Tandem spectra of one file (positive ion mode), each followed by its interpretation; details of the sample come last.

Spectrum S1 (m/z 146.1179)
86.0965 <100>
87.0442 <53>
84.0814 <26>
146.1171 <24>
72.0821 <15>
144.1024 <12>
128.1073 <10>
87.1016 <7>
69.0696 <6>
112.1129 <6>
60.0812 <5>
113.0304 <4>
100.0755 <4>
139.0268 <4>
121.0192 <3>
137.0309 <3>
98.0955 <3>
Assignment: Ion formula C7H16NO2+; adduct and structure open. Estimated probability 1.00. It comes off at 0.3 min.
Fragment ions: 60.0812 C3H10N+ loss of C4H6O2 | 69.0696 C5H9+ loss of C2H7NO2 | 72.0821 C4H10N+ loss of C3H6O2 | 84.0814 C5H10N+ loss of C2H6O2 | 86.0965 C5H12N+ loss of C2H4O2 | 87.0442 C4H7O2+ loss of C3H9N | 100.0755 C5H10NO+ loss of C2H6O | 128.1073 C7H14NO+ loss of H2O | 146.1171 precursor

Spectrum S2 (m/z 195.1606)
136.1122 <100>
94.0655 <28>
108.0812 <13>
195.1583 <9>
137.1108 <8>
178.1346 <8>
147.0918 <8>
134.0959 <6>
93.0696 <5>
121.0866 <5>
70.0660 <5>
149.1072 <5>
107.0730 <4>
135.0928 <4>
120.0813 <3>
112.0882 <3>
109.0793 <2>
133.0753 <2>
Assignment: Likely formula C10H18N4 ([M+H]+, ion C10H19N4+). Estimated probability 0.78. It comes off at 0.3 min.
Fragment ions: 70.0660 C4H8N+ | 93.0696 C7H9+ | 94.0655 C6H8N+ | 108.0812 C7H10N+ loss of C3H9N3 | 134.0959 C9H12N+ loss of CH7N3 | 136.1122 C9H14N+ loss of CH5N3 | 149.1072 C9H13N2+ loss of CH6N2 | 178.1346 C10H16N3+ loss of NH3

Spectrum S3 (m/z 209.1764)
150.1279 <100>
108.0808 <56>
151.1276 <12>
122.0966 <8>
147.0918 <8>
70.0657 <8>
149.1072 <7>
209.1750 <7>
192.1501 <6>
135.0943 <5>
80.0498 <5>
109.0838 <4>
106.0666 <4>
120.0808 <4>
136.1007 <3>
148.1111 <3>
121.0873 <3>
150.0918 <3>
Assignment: Ion C11H21N4+; neutral C11H20N4, RDBE 4; structure open. It comes off at 0.3 min.
Fragment ions: 70.0657 C4H8N+ | 80.0498 C5H6N+ | 108.0808 C7H10N+ | 122.0966 C8H12N+ loss of C3H9N3 | 149.1072 C9H13N2+ loss of C2H8N2 | 150.1279 C10H16N+ loss of CH5N3 | 192.1501 C11H18N3+ loss of NH3 | 209.1750 precursor

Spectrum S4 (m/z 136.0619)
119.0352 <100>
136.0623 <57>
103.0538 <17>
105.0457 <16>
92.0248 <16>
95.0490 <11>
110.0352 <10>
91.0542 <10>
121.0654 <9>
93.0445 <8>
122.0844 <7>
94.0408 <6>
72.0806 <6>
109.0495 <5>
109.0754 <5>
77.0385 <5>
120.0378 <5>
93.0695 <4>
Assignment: Ion formula C5H6N5+; adduct and structure open. Class: Imidazopyrimidines. Estimated probability 1.00. It comes off at 0.4 min.
Fragment ions: 92.0248 C4H2N3+ loss of CH4N2 | 94.0408 C4H4N3+ loss of CH2N2 | 109.0495 C4H5N4+ loss of HCN | 119.0352 C5H3N4+ loss of NH3 | 136.0623 precursor

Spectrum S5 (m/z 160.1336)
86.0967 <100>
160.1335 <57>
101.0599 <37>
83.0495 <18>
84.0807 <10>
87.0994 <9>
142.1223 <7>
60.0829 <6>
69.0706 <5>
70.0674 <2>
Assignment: Ion formula C8H18NO2+; adduct and structure open. Estimated probability 1.00. It comes off at 0.4 min.
Fragment ions: 69.0706 C5H9+ loss of C3H9NO2 | 83.0495 C5H7O+ loss of C3H11NO | 84.0807 C5H10N+ loss of C3H8O2 | 86.0967 C5H12N+ loss of C3H6O2 | 101.0599 C5H9O2+ loss of C3H9N | 142.1223 C8H16NO+ loss of H2O | 160.1335 precursor

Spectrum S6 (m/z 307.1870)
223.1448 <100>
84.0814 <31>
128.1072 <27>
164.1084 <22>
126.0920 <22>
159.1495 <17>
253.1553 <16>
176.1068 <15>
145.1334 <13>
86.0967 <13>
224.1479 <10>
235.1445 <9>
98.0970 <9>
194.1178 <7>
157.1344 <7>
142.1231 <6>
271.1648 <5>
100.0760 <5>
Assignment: Likely formula C13H26N2O6 ([M+H]+, ion C13H27N2O6+). Estimated probability 0.96. It comes off at 0.4 min.
Fragment ions: 84.0814 C5H10N+ | 86.0967 C5H12N+ | 98.0970 C6H12N+ | 100.0760 C5H10NO+ | 126.0920 C7H12NO+ | 128.1072 C7H14NO+ | 142.1231 C8H16NO+ | 145.1334 C7H17N2O+ | 157.1344 C8H17N2O+ | 159.1495 C8H19N2O+ | 164.1084 C10H14NO+ | 176.1068 C11H14NO+ | 194.1178 C11H16NO2+ | 223.1448 C12H19N2O2+ loss of CH8O4 | 235.1445 C13H19N2O2+ loss of H8O4 | 253.1553 C13H21N2O3+ loss of 3 H2O | 271.1648 C13H23N2O4+ loss of 2 H2O
Possible structures for C13H26N2O6 [M+H]+ (probability): CC(=O)NCCCCCNCC(=O)C(O)C(O)C(O)CO (in silico): 0.18 | CC(=O)NCCCCCNCC1(O)OC(CO)C(O)C1O (in silico): 0.03 | something else: 0.79

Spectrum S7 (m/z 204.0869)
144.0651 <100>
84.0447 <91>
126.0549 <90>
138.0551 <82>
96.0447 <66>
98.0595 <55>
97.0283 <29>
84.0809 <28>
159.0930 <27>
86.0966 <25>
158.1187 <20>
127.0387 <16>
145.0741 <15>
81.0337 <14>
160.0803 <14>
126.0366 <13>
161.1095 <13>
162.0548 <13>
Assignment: Ion formula C8H14NO5+; adduct and structure open. Estimated probability 1.00. It comes off at 0.5 min.
Fragment ions: 81.0337 C5H5O+ | 84.0447 C4H6NO+ | 84.0809 C5H10N+ | 86.0966 C5H12N+ | 96.0447 C5H6NO+ | 97.0283 C5H5O2+ | 98.0595 C5H8NO+ | 126.0549 C6H8NO2+ loss of C2H6O3 | 127.0387 C6H7O3+ loss of C2H7NO2 | 138.0551 C7H8NO2+ loss of CH6O3 | 144.0651 C6H10NO3+ loss of C2H4O2

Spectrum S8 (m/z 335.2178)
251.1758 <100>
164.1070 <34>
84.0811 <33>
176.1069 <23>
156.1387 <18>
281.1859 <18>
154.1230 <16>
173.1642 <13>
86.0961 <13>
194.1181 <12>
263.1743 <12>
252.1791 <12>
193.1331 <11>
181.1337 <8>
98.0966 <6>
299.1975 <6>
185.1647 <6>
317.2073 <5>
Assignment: Likely formula C15H30N2O6 ([M+H]+, ion C15H31N2O6+). Estimated probability 0.94. It comes off at 0.5 min.
Fragment ions: 84.0811 C5H10N+ | 86.0961 C5H12N+ | 98.0966 C6H12N+ | 154.1230 C9H16NO+ | 156.1387 C9H18NO+ | 164.1070 C10H14NO+ | 173.1642 C9H21N2O+ | 176.1069 C11H14NO+ | 181.1337 C10H17N2O+ | 185.1647 C10H21N2O+ | 251.1758 C14H23N2O2+ loss of CH8O4 | 263.1743 C15H23N2O2+ loss of H8O4 | 281.1859 C15H25N2O3+ loss of 3 H2O | 299.1975 C15H27N2O4+ loss of 2 H2O | 317.2073 C15H29N2O5+ loss of H2O
Possible structures for C15H30N2O6 [M+H]+ (probability): CCCC(=O)NCCCCCNCC(=O)C(O)C(O)C(O)CO (in silico): 0.11 | something else: 0.89

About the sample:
Species: Homo sapiens
Mass spectrometer: impact
Run details: material: feces; method: C18 reverse phase, positive ESI, Bruker Maxis Impact; clinical group: healthy; extract: methanol-water (1:1)
Dataset: SEED Grants - - Fecal
